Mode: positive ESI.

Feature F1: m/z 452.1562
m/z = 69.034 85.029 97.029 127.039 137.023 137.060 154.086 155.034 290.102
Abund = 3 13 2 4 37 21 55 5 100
ann = - [C4H5O2+] - - [C7H5O3+] [C8H9O2+] [C8H12NO2+] [C7H7O4+] [C15H16NO5+]
Assignment: Likely formula C21H25NO10 ([M+H]+, ion C21H26NO10+). Eluted at 1.9 min.

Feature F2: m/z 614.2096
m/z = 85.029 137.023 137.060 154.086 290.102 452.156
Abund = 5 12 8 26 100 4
ann = [C4H5O2+] [C7H5O3+] [C8H9O2+] [C8H12NO2+] [C15H16NO5+] [C21H26NO10+]
Assignment: Likely formula C27H35NO15 ([M+H]+, ion C27H36NO15+). Eluted at 1.9 min.

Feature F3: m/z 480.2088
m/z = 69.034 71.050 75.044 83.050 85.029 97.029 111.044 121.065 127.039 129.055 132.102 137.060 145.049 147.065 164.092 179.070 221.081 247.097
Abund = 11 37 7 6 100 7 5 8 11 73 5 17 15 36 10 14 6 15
ann = [C4H5O+] [C4H7O+] [C3H7O2+] [C5H7O+] [C4H5O2+] [C5H5O2+] [C6H7O2+] - [C6H7O3+] [C6H9O3+] - [C8H9O2+] [C6H9O4+] [C6H11O4+] - [C10H11O3+] [C12H13O4+] [C14H15O4+]
Assignment: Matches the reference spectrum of Verbasoside. Formula C20H30O12, ion [M+NH4]+, structure CC1OC(OC2C(O)C(CO)OC(OCCc3ccc(O)c(O)c3)C2O)C(O)C(O)C1O. Regioisomers cannot be ruled out by MS2. Eluted at 2.0 min.

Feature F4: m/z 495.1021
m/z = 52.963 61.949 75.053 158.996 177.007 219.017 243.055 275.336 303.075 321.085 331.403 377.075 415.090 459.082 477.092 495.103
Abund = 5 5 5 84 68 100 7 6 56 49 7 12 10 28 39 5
ann = - - - [C5H2FNO4+•] [C5H4FNO5+•] - - - - - - - - [C17H12FN8O7+ (loss of 2 H2O)] [C17H14FN8O8+ (loss of H2O)] [C17H16FN8O9+ precursor]
Assignment: Best formula C17H15FN8O9 as [M+H]+; not identified further. Eluted at 2.3 min.

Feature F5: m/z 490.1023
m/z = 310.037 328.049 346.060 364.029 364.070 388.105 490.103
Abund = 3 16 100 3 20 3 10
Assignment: No confident match or formula. Eluted at 2.5 min.

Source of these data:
Source: Peperomia obtusifolia
Acquired on: Orbitrap Fusion
Setting: botanical garden, adult live plants
Material: leaf
Project: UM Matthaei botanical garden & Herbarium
